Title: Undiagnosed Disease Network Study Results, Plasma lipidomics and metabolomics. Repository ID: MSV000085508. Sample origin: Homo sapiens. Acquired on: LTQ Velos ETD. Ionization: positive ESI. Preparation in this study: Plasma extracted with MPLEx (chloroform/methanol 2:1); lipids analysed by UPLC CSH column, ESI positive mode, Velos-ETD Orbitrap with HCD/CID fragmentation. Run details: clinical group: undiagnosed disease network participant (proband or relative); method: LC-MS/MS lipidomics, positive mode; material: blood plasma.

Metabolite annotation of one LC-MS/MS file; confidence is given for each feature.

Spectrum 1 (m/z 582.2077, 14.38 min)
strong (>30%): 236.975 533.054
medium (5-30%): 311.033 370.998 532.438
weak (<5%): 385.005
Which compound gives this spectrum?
No annotation.

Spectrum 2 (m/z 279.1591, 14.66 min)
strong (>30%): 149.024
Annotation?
Ion C16H23O4+, likely [M+H]+ of C16H22O4; structure open. Class: Benzene and substituted derivatives. Confidence 0.95.
Ranked candidates for C16H22O4 [M+H]+: Dibutyl phthalate, CCCCOC(=O)c1ccccc1C(=O)OCCCC: 0.46; Octyl hydrogen phthalate, CCCCCCCCOC(=O)c1ccccc1C(=O)O: 0.06; Diisobutyl phthalate, CC(C)COC(=O)c1ccccc1C(=O)OCC(C)C: 0.06; not listed: 0.42
Fragment ions: 149.024 C8H5O3+

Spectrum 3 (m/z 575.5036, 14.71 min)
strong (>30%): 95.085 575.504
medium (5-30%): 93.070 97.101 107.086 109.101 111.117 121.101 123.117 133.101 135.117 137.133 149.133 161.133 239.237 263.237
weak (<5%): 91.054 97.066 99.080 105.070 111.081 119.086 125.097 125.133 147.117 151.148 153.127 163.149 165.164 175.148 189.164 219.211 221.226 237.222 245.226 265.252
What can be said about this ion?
Composition C37H67O4+; not identified further. Class: Glycerolipids. Confidence 0.99.
Fragment ions: 91.054 C7H7+; 93.070 C7H9+; 95.085 C7H11+; 97.101 C7H13+; 105.070 C8H9+; 107.086 C8H11+; 109.101 C8H13+; 111.117 C8H15+; 119.086 C9H11+; 121.101 C9H13+; 123.117 C9H15+; 133.101 C10H13+; 135.117 C10H15+; 137.133 C10H17+; 147.117 C11H15+; 149.133 C11H17+; 151.148 C11H19+; 153.127 C10H17O+; 161.133 C12H17+; 163.149 C12H19+; 165.164 C12H21+; 175.148 C13H19+; 219.211 C16H27+; 221.226 C16H29+; 237.222 C16H29O+; 239.237 C16H31O+; 245.226 C18H29+; 263.237 C18H31O+; 265.252 C18H33O+; 575.504 C37H67O4+ (precursor)

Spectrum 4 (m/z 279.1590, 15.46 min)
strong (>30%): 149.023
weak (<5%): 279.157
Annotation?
Ion C16H23O4+, likely [M+H]+ of C16H22O4; structure open. Class: Benzene and substituted derivatives. Confidence 0.94.
Ranked candidates for C16H22O4 [M+H]+: Dibutyl phthalate, CCCCOC(=O)c1ccccc1C(=O)OCCCC: 0.29; Diisobutyl phthalate, CC(C)COC(=O)c1ccccc1C(=O)OCC(C)C: 0.08; Octyl hydrogen phthalate, CCCCCCCCOC(=O)c1ccccc1C(=O)O: 0.07; not listed: 0.56
Fragment ions: 149.023 C8H5O3+; 279.157 C16H23O4+ (precursor)

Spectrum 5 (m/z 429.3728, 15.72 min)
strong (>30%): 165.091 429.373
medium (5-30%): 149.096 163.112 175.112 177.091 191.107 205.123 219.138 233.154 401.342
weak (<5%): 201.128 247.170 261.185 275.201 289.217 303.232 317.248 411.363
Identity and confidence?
Composition C29H49O2+; not identified further. Class: Prenol lipids. Confidence 0.98.
Fragment ions: 149.096 C10H13O+; 163.112 C11H15O+; 165.091 C10H13O2+; 175.112 C12H15O+; 177.091 C11H13O2+; 191.107 C12H15O2+; 205.123 C13H17O2+; 219.138 C14H19O2+; 233.154 C15H21O2+; 275.201 C18H27O2+; 289.217 C19H29O2+; 303.232 C20H31O2+; 401.342 C27H45O2+; 411.363 C29H47O+; 429.373 C29H49O2+ (precursor)

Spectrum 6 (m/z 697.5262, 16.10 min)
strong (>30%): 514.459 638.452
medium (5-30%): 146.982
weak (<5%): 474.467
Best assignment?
[M+Na]+ of SM 32:1;O2, C37H75N2O6P. Confidence 0.97.
Fragment ions: 146.982 C2H5NaO4P+; 514.459 C32H61NNaO2+; 638.452 C34H66NNaO6P+

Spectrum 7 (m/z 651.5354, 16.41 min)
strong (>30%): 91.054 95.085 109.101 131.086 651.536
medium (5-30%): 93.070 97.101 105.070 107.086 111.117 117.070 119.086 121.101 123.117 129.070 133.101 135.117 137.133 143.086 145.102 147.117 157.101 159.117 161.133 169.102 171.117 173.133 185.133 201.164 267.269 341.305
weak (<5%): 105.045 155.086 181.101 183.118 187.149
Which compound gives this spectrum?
Ion C43H71O4+, likely [M+H-H2O]+ of C43H72O5; structure open. Confidence 0.95.
Fragment ions: 91.054 C7H7+; 93.070 C7H9+; 95.085 C7H11+; 97.101 C7H13+; 105.070 C8H9+; 107.086 C8H11+; 109.101 C8H13+; 111.117 C8H15+; 117.070 C9H9+; 119.086 C9H11+; 121.101 C9H13+; 123.117 C9H15+; 129.070 C10H9+; 131.086 C10H11+; 133.101 C10H13+; 135.117 C10H15+; 137.133 C10H17+; 143.086 C11H11+; 145.102 C11H13+; 147.117 C11H15+; 155.086 C12H11+; 157.101 C12H13+; 159.117 C12H15+; 161.133 C12H17+; 169.102 C13H13+; 171.117 C13H15+; 173.133 C13H17+; 181.101 C14H13+; 183.118 C14H15+; 185.133 C14H17+; 187.149 C14H19+; 201.164 C15H21+; 267.269 C18H35O+; 341.305 C21H41O3+; 651.536 C43H71O4+ (precursor)

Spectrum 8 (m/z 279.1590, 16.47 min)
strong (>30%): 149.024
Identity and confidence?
Ion C16H23O4+, likely [M+H]+ of C16H22O4; structure open. Class: Benzene and substituted derivatives. Confidence 0.92.
Ranked candidates for C16H22O4 [M+H]+: Dibutyl phthalate, CCCCOC(=O)c1ccccc1C(=O)OCCCC: 0.29; Diisobutyl phthalate, CC(C)COC(=O)c1ccccc1C(=O)OCC(C)C: 0.07; Octyl hydrogen phthalate, CCCCCCCCOC(=O)c1ccccc1C(=O)O: 0.07; not listed: 0.57
Fragment ions: 149.024 C8H5O3+

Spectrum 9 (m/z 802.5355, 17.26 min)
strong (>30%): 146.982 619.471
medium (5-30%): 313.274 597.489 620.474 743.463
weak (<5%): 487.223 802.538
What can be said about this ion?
Ion C44H78NNaO8P+, likely [M+Na]+ of C44H78NO8P; structure open. Class: Glycerophospholipids. Confidence 0.99.
Fragment ions: 146.982 C2H5NaO4P+; 313.274 C19H37O3+; 487.223 C25H37NaO6P+; 597.489 C39H65O4+; 743.463 C41H69NaO8P+; 802.538 C44H78NNaO8P+ (precursor)

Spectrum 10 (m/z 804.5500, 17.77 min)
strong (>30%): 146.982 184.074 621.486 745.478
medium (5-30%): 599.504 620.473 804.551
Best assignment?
Ion C44H80NNaO8P+, likely [M+Na]+ of C44H80NO8P; structure open. Confidence 0.92.
Fragment ions: 146.982 C2H5NaO4P+; 599.504 C39H67O4+; 745.478 C41H71NaO8P+; 804.551 C44H80NNaO8P+ (precursor)

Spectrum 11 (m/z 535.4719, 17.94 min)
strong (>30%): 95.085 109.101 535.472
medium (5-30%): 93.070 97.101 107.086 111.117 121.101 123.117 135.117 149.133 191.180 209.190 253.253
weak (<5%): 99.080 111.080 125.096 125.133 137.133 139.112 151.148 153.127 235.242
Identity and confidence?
Composition C34H63O4+; not identified further. Confidence 0.95.
Fragment ions: 93.070 C7H9+; 95.085 C7H11+; 97.101 C7H13+; 107.086 C8H11+; 109.101 C8H13+; 111.080 C7H11O+; 111.117 C8H15+; 121.101 C9H13+; 123.117 C9H15+; 125.133 C9H17+; 135.117 C10H15+; 137.133 C10H17+; 149.133 C11H17+; 151.148 C11H19+; 191.180 C14H23+; 209.190 C14H25O+; 235.242 C17H31+; 253.253 C17H33O+; 535.472 C34H63O4+ (precursor)

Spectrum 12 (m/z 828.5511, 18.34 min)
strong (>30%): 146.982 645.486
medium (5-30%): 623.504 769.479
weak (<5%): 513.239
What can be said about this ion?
Ion C46H80NNaO8P+, likely [M+Na]+ of C46H80NO8P; structure open. Confidence 0.98.
Fragment ions: 146.982 C2H5NaO4P+; 513.239 C27H39NaO6P+; 623.504 C41H67O4+; 769.479 C43H71NaO8P+

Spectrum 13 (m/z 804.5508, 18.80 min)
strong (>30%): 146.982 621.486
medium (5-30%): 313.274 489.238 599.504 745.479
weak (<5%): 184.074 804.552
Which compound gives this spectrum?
Ion C44H80NNaO8P+, likely [M+Na]+ of C44H80NO8P; structure open. Confidence 0.95.
Fragment ions: 146.982 C2H5NaO4P+; 313.274 C19H37O3+; 489.238 C25H39NaO6P+; 599.504 C39H67O4+; 745.479 C41H71NaO8P+; 804.552 C44H80NNaO8P+ (precursor)

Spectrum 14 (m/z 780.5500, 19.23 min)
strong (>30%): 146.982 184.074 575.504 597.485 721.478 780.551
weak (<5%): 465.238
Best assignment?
Ion C42H80NNaO8P+, likely [M+Na]+ of C42H80NO8P; structure open. Class: Glycerophospholipids. Confidence 0.96.
Fragment ions: 146.982 C2H5NaO4P+; 575.504 C37H67O4+; 721.478 C39H71NaO8P+; 780.551 C42H80NNaO8P+ (precursor)

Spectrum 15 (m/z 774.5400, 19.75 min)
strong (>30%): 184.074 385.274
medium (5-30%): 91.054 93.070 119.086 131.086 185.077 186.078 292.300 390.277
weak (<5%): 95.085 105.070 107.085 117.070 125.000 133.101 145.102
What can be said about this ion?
Composition C45H77NO7P+; not identified further. Class: Glycerophospholipids. Confidence 0.99.
Fragment ions: 91.054 C7H7+; 93.070 C7H9+; 95.085 C7H11+; 105.070 C8H9+; 107.085 C8H11+; 119.086 C9H11+; 131.086 C10H11+; 184.074 C5H15NO4P+; 292.300 C20H38N+; 385.274 C25H37O3+; 390.277 C20H41NO4P+

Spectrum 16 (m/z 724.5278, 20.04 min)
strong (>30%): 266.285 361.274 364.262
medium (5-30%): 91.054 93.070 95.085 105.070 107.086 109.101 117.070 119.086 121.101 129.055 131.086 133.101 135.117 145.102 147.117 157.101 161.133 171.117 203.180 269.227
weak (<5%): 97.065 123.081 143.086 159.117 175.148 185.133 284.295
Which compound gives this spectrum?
Composition C41H75NO7P+; not identified further. Confidence 1.00.
Fragment ions: 91.054 C7H7+; 93.070 C7H9+; 95.085 C7H11+; 97.065 C6H9O+; 105.070 C8H9+; 107.086 C8H11+; 109.101 C8H13+; 117.070 C9H9+; 119.086 C9H11+; 121.101 C9H13+; 129.055 C6H9O3+; 131.086 C10H11+; 133.101 C10H13+; 135.117 C10H15+; 145.102 C11H13+; 147.117 C11H15+; 157.101 C12H13+; 159.117 C12H15+; 161.133 C12H17+; 171.117 C13H15+; 175.148 C13H19+; 185.133 C14H17+; 203.180 C15H23+; 266.285 C18H36N+; 269.227 C20H29+; 361.274 C23H37O3+; 364.262 C18H39NO4P+

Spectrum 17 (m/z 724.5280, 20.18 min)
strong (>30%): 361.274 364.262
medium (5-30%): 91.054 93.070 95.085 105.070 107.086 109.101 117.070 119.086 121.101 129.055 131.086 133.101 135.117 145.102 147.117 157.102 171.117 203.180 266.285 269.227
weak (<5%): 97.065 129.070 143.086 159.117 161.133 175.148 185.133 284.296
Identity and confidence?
Composition C41H75NO7P+; not identified further. Class: Glycerophospholipids. Confidence 1.00.
Fragment ions: 91.054 C7H7+; 93.070 C7H9+; 95.085 C7H11+; 97.065 C6H9O+; 105.070 C8H9+; 107.086 C8H11+; 109.101 C8H13+; 117.070 C9H9+; 119.086 C9H11+; 121.101 C9H13+; 129.055 C6H9O3+; 131.086 C10H11+; 133.101 C10H13+; 135.117 C10H15+; 145.102 C11H13+; 147.117 C11H15+; 157.102 C12H13+; 161.133 C12H17+; 171.117 C13H15+; 175.148 C13H19+; 185.133 C14H17+; 203.180 C15H23+; 266.285 C18H36N+; 269.227 C20H29+; 361.274 C23H37O3+; 364.262 C18H39NO4P+

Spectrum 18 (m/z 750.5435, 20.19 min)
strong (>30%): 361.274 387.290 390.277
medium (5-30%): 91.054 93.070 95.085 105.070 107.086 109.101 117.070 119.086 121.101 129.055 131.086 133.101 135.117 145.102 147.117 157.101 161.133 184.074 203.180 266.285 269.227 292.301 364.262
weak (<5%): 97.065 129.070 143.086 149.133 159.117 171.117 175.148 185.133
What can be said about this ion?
Composition C43H77NO7P+; not identified further. Confidence 1.00.
Fragment ions: 91.054 C7H7+; 93.070 C7H9+; 95.085 C7H11+; 105.070 C8H9+; 107.086 C8H11+; 109.101 C8H13+; 117.070 C9H9+; 119.086 C9H11+; 121.101 C9H13+; 129.055 C6H9O3+; 131.086 C10H11+; 133.101 C10H13+; 135.117 C10H15+; 145.102 C11H13+; 147.117 C11H15+; 157.101 C12H13+; 159.117 C12H15+; 161.133 C12H17+; 171.117 C13H15+; 175.148 C13H19+; 184.074 C5H15NO4P+; 185.133 C14H17+; 203.180 C15H23+; 266.285 C18H36N+; 269.227 C20H29+; 292.301 C20H38N+; 361.274 C23H37O3+; 364.262 C18H39NO4P+; 387.290 C25H39O3+; 390.277 C20H41NO4P+
